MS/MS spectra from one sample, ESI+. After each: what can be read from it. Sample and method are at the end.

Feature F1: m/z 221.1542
strong (>30%): 193.1593 [C13H21O+ (loss of CO)] 57.0708 [C4H9+ (loss of C10H12O2)] 111.0810 [C7H11O+ (loss of C7H10O)] 137.0965 [C9H13O+ (loss of C5H8O)] 175.1486 [C13H19+ (loss of CH2O2)] 165.0915 [C10H13O2+ (loss of C4H8)] 109.1018 [C8H13+ (loss of C6H8O2)] 148.9900 153.0915 [C9H13O2+ (loss of C5H8)] 175.9771 90.9485 161.0965 [C11H13O+ (loss of C3H8O)] 121.0653 [C8H9O+ (loss of C6H12O)] 221.1541 [C14H21O2+ (precursor)] 157.9664 83.0863 [C6H11+ (loss of C8H10O2)] 149.9615
medium (5-30%): 130.9795 107.0861 [C8H11+ (loss of C6H10O2)] 84.9604 134.9751 161.0126 133.1016 [C10H13+ (loss of C4H8O2)] 131.9510 119.0860 [C9H11+ (loss of C5H10O2)] 121.1017 [C9H13+ (loss of C5H8O2)] 136.9908 164.9969 72.9379 69.0707 [C5H9+ (loss of C9H12O2)] 107.9510 95.0862 [C7H11+ (loss of C7H10O2)] 172.0762 125.9615 123.0809 [C8H11O+ (loss of C6H10O)] 109.0655 [C7H9O+ (loss of C7H12O)]
Best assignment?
The ion is C14H21O2+. Confidence 1.00. RT 3.9 min.

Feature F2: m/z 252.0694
strong (>30%): 252.0696 [C12H14NO3S+ (precursor)] 237.0462 [C11H11NO3S+•]
medium (5-30%): 161.9979 163.9771 235.0669 [C12H13NO2S+•] 151.9771 98.9849 59.0500 [C3H7O+ (loss of C9H7NO2S)]
weak (<5%): 238.0492 171.1047 125.9614 107.9512 152.0473 133.9666 176.9850 186.0920 [C12H12NO+ (loss of H2O2S)] 148.9901 90.9485 234.0585 130.9797 116.9640 219.0354 89.9407
What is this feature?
Likely formula C12H13NO3S ([M+H]+, ion C12H14NO3S+). Confidence 0.98. RT 4.4 min.
Structure candidates for C12H13NO3S [M+H]+, most likely first: Dansyl acid, CN(C)c1cccc2c(S(=O)(=O)O)cccc12, p=0.50; 5-(dimethylamino)-2-naphthalenesulfonic acid, CN(C)c1cccc2cc(S(=O)(=O)O)ccc12, p=0.04; something else, p=0.46

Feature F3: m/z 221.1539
strong (>30%): 193.1593 [C13H21O+ (loss of CO)] 57.0708 [C4H9+ (loss of C10H12O2)] 111.0810 [C7H11O+ (loss of C7H10O)] 175.9770 157.9665 90.9484 137.0964 [C9H13O+ (loss of C5H8O)] 165.0916 [C10H13O2+ (loss of C4H8)] 175.1485 [C13H19+ (loss of CH2O2)] 149.9615 153.0916 [C9H13O2+ (loss of C5H8)] 161.0966 [C11H13O+ (loss of C3H8O)] 109.1017 [C8H13+ (loss of C6H8O2)] 131.9508 221.1539 [C14H21O2+ (precursor)] 83.0863 [C6H11+ (loss of C8H10O2)] 107.0862 [C8H11+ (loss of C6H10O2)] 121.0653 [C8H9O+ (loss of C6H12O)]
medium (5-30%): 72.9380 55.9353 84.9605 125.9615 107.9511 161.0123 164.9968 133.1016 [C10H13+ (loss of C4H8O2)] 134.9754 119.0860 [C9H11+ (loss of C5H10O2)] 69.0709 [C5H9+ (loss of C9H12O2)] 136.9910 135.9458 121.1018 [C9H13+ (loss of C5H8O2)] 89.9408 123.0810 [C8H11O+ (loss of C6H10O)] 71.9301 109.0656 [C7H9O+ (loss of C7H12O)]
Annotation?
The ion is C14H21O2+. Confidence 0.91. RT 3.8 min.

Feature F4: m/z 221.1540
strong (>30%): 193.1593 [C13H21O+ (loss of CO)] 57.0708 [C4H9+ (loss of C10H12O2)] 111.0811 [C7H11O+ (loss of C7H10O)] 137.0966 [C9H13O+ (loss of C5H8O)] 165.0915 [C10H13O2+ (loss of C4H8)] 175.1488 [C13H19+ (loss of CH2O2)] 109.1018 [C8H13+ (loss of C6H8O2)] 153.0915 [C9H13O2+ (loss of C5H8)] 157.9665 161.0966 [C11H13O+ (loss of C3H8O)] 175.9771 221.1541 [C14H21O2+ (precursor)] 121.0654 [C8H9O+ (loss of C6H12O)] 90.9485
medium (5-30%): 83.0863 [C6H11+ (loss of C8H10O2)] 149.9615 107.0861 [C8H11+ (loss of C6H10O2)] 84.9605 133.1017 [C10H13+ (loss of C4H8O2)] 164.9971 134.9754 131.9512 135.1173 [C10H15+ (loss of C4H6O2)] 69.0707 [C5H9+ (loss of C9H12O2)] 161.0126 119.0861 [C9H11+ (loss of C5H10O2)] 72.9379 121.1017 [C9H13+ (loss of C5H8O2)] 203.1440 [C14H19O+ (loss of H2O)] 107.9511 123.0809 [C8H11O+ (loss of C6H10O)] 151.1123 [C10H15O+ (loss of C4H6O)] 109.0657 [C7H9O+ (loss of C7H12O)] 125.9615 135.0808 [C9H11O+ (loss of C5H10O)] 95.0864 [C7H11+ (loss of C7H10O2)]
What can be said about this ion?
The ion is C14H21O2+. Confidence 1.00. RT 3.9 min.

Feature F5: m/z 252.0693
strong (>30%): 252.0696 [C12H14NO3S+ (precursor)] 237.0461 [C11H11NO3S+•]
medium (5-30%): 161.9979 163.9771 235.0667 [C12H13NO2S+•] 98.9850 238.0493 151.9770
weak (<5%): 171.1048 59.0501 [C3H7O+ (loss of C9H7NO2S)] 125.9616 107.9511 133.9667 90.9484 152.0474 186.0918 176.9852 234.0583 116.9637 89.9406 148.9900 219.0350 130.9796
Identity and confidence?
Likely formula C12H13NO3S ([M+H]+, ion C12H14NO3S+). Confidence 0.99. RT 4.4 min.
Structure candidates for C12H13NO3S [M+H]+, most likely first: Dansyl acid, CN(C)c1cccc2c(S(=O)(=O)O)cccc12, p=0.50; 5-(dimethylamino)-2-naphthalenesulfonic acid, CN(C)c1cccc2cc(S(=O)(=O)O)ccc12, p=0.04; something else, p=0.46

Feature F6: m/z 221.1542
strong (>30%): 57.0708 [C4H9+ (loss of C10H12O2)] 193.1592 [C13H21O+ (loss of CO)] 111.0810 [C7H11O+ (loss of C7H10O)] 137.0965 [C9H13O+ (loss of C5H8O)] 165.0914 [C10H13O2+ (loss of C4H8)] 175.1485 [C13H19+ (loss of CH2O2)] 109.1018 [C8H13+ (loss of C6H8O2)] 153.0914 [C9H13O2+ (loss of C5H8)] 121.0652 [C8H9O+ (loss of C6H12O)] 221.1540 [C14H21O2+ (precursor)] 161.0965 [C11H13O+ (loss of C3H8O)] 90.9484 84.9604 83.0862 [C6H11+ (loss of C8H10O2)]
medium (5-30%): 161.0125 175.9770 107.0861 [C8H11+ (loss of C6H10O2)] 157.9663 148.9902 69.0707 [C5H9+ (loss of C9H12O2)] 149.9615 133.1018 [C10H13+ (loss of C4H8O2)] 164.9969 119.0861 [C9H11+ (loss of C5H10O2)] 134.9750 131.9508 121.1015 [C9H13+ (loss of C5H8O2)] 136.9911 135.0809 [C9H11O+ (loss of C5H10O)] 95.0862 [C7H11+ (loss of C7H10O2)] 135.1173 [C10H15+ (loss of C4H6O2)] 172.0764 109.0654 [C7H9O+ (loss of C7H12O)] 130.9792 123.1174 [C9H15+ (loss of C5H6O2)] 72.9380
What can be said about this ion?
The ion is C14H21O2+. Confidence 1.00. RT 3.9 min.

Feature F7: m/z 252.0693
strong (>30%): 252.0696 [C12H14NO3S+ (precursor)] 237.0461 [C11H11NO3S+•]
medium (5-30%): 161.9979 163.9771 235.0667
weak (<5%): 171.1048 238.0493 98.9849 151.9772 59.0501 [C3H7O+ (loss of C9H7NO2S)] 152.0473 107.9512 125.9613 133.9666 176.9853 90.9485 116.9637 234.0593 148.9897 89.9406
What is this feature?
Likely formula C12H13NO3S ([M+H]+, ion C12H14NO3S+). Confidence 0.99. RT 4.5 min.
Structure candidates for C12H13NO3S [M+H]+, most likely first: Dansyl acid, CN(C)c1cccc2c(S(=O)(=O)O)cccc12, p=0.50; 5-(dimethylamino)-2-naphthalenesulfonic acid, CN(C)c1cccc2cc(S(=O)(=O)O)ccc12, p=0.04; something else, p=0.46

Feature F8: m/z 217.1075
strong (>30%): 69.0707 [C5H9+ (loss of C5H8O5)] 111.1174 [C8H15+ (loss of C2H2O5)] 173.0814 [C8H13O4+ (loss of C2H4O)] 155.0707 [C8H11O3+ (loss of C2H6O2)] 217.1073 [C10H17O5+ (precursor)] 111.0447 [C6H7O2+ (loss of C4H10O3)] 89.0604 [C4H9O2+ (loss of C6H8O3)]
medium (5-30%): 128.9512 129.0551 [C6H9O3+ (loss of C4H8O2)] 90.9484 157.9665 146.9619 175.9768 57.0708 [C4H9+ (loss of C6H8O5)] 101.0604 [C5H9O2+ (loss of C5H8O3)] 55.9353 176.9853 149.9614 71.0864 [C5H11+ (loss of C5H6O5)] 199.0968 [C10H15O4+ (loss of H2O)] 72.9380 71.0500 [C4H7O+ (loss of C6H10O4)] 131.9510 129.1277 [C8H17O+ (loss of C2O4)] 83.0862 [C6H11+ (loss of C4H6O5)] 55.0552 [C4H7+ (loss of C6H10O5)] 129.0699 73.0657 [C4H9O+ (loss of C6H8O4)] 125.9615 83.0499 [C5H7O+ (loss of C5H10O4)] 113.9643 85.1020 [C6H13+ (loss of C4H4O5)] 107.9509
weak (<5%): 71.9302 135.9458 108.9589
Annotation?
Likely formula C10H16O5 ([M+H]+, ion C10H17O5+). Confidence 0.85. RT 3.9 min.
Structure candidates, most likely first: Lactone G (AA-DEG), O=C1CCCCC(=O)OCCOCCO1 as [M+H]+, p=0.30; bis(2-hydroxyethyl) hexanedioate, O=C(CCCCC(=O)OCCO)OCCO as [M+H-H2O]+, p=0.10; 6-[2-(2-hydroxyethoxy)ethoxy]-6-oxohexanoic acid, O=C(O)CCCCC(=O)OCCOCCO as [M+H-H2O]+, p=0.03; something else, p=0.57

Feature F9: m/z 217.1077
strong (>30%): 173.0814 [C8H13O4+ (loss of C2H4O)] 155.0707 [C8H11O3+ (loss of C2H6O2)] 69.0707 [C5H9+ (loss of C5H8O5)] 111.1174 [C8H15+ (loss of C2H2O5)] 217.1073 [C10H17O5+ (precursor)] 111.0447 [C6H7O2+ (loss of C4H10O3)] 128.9512 89.0605 [C4H9O2+ (loss of C6H8O3)]
medium (5-30%): 90.9484 146.9619 129.0552 [C6H9O3+ (loss of C4H8O2)] 157.9664 175.9769 101.0604 [C5H9O2+ (loss of C5H8O3)] 149.9614 176.9851 131.9508 72.9380 57.0708 [C4H9+ (loss of C6H8O5)] 55.9353 83.0499 [C5H7O+ (loss of C5H10O4)] 71.0864 [C5H11+ (loss of C5H6O5)] 199.0971 [C10H15O4+ (loss of H2O)] 113.9642 125.9616 129.0700 55.0551 [C4H7+ (loss of C6H10O5)] 83.0863 [C6H11+ (loss of C4H6O5)] 71.0500 [C4H7O+ (loss of C6H10O4)] 129.1279 [C8H17O+ (loss of C2O4)] 73.0656 [C4H9O+ (loss of C6H8O4)] 107.9510 132.9951 135.9457 108.9588 71.9302
What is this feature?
Likely formula C10H16O5 ([M+H]+, ion C10H17O5+). Confidence 0.84. RT 3.8 min.
Structure candidates, most likely first: Lactone G (AA-DEG), O=C1CCCCC(=O)OCCOCCO1 as [M+H]+, p=0.30; bis(2-hydroxyethyl) hexanedioate, O=C(CCCCC(=O)OCCO)OCCO as [M+H-H2O]+, p=0.10; 6-[2-(2-hydroxyethoxy)ethoxy]-6-oxohexanoic acid, O=C(O)CCCCC(=O)OCCOCCO as [M+H-H2O]+, p=0.03; something else, p=0.57

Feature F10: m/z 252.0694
strong (>30%): 252.0696 [C12H14NO3S+ (precursor)] 237.0462 [C11H11NO3S+•]
medium (5-30%): 161.9979 163.9772 235.0667 151.9771 238.0493
weak (<5%): 98.9849 171.1046 125.9615 107.9510 59.0500 [C3H7O+ (loss of C9H7NO2S)] 133.9667 90.9484 176.9848 152.0471 186.0917 148.9904 234.0588 130.9794 89.9408 250.0545
Best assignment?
Likely formula C12H13NO3S ([M+H]+, ion C12H14NO3S+). Class: Naphthalenes. Confidence 0.99. RT 4.4 min.
Structure candidates for C12H13NO3S [M+H]+, most likely first: Dansyl acid, CN(C)c1cccc2c(S(=O)(=O)O)cccc12, p=0.50; 5-(dimethylamino)-2-naphthalenesulfonic acid, CN(C)c1cccc2cc(S(=O)(=O)O)ccc12, p=0.04; something else, p=0.46

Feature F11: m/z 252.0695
strong (>30%): 252.0697 [C12H14NO3S+ (precursor)] 237.0462 [C11H11NO3S+•]
medium (5-30%): 161.9980 163.9772 235.0668 238.0492
weak (<5%): 171.1048 98.9850 59.0501 [C3H7O+ (loss of C9H7NO2S)] 152.0471 151.9774 186.0920 107.9512 176.9849 133.9667 234.0597 125.9616
Which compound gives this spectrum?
Likely formula C12H13NO3S ([M+H]+, ion C12H14NO3S+). Class: Naphthalenes. Confidence 0.99. RT 4.5 min.
Structure candidates for C12H13NO3S [M+H]+, most likely first: Dansyl acid, CN(C)c1cccc2c(S(=O)(=O)O)cccc12, p=0.50; 5-(dimethylamino)-2-naphthalenesulfonic acid, CN(C)c1cccc2cc(S(=O)(=O)O)ccc12, p=0.04; something else, p=0.46

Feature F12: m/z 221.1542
strong (>30%): 57.0708 [C4H9+ (loss of C10H12O2)] 193.1594 [C13H21O+ (loss of CO)] 111.0811 [C7H11O+ (loss of C7H10O)] 137.0965 [C9H13O+ (loss of C5H8O)] 175.1486 [C13H19+ (loss of CH2O2)] 165.0914 [C10H13O2+ (loss of C4H8)] 109.1018 [C8H13+ (loss of C6H8O2)] 90.9485 175.9771 157.9666 148.9899 161.0966 [C11H13O+ (loss of C3H8O)] 153.0914 [C9H13O2+ (loss of C5H8)] 121.0654 [C8H9O+ (loss of C6H12O)] 221.1541 [C14H21O2+ (precursor)] 83.0863 [C6H11+ (loss of C8H10O2)]
medium (5-30%): 107.0862 [C8H11+ (loss of C6H10O2)] 149.9615 133.1018 [C10H13+ (loss of C4H8O2)] 161.0124 130.9796 84.9605 164.9971 131.9512 72.9379 121.1018 [C9H13+ (loss of C5H8O2)] 134.9752 119.0862 [C9H11+ (loss of C5H10O2)] 69.0708 [C5H9+ (loss of C9H12O2)] 125.9616 136.9908 172.0762 107.9512 123.0809 [C8H11O+ (loss of C6H10O)] 109.0653 [C7H9O+ (loss of C7H12O)] 55.9353
What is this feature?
The ion is C14H21O2+. Confidence 1.00. RT 4.0 min.

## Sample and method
Method: hydroxyl derivatization
Run type: blank
Study: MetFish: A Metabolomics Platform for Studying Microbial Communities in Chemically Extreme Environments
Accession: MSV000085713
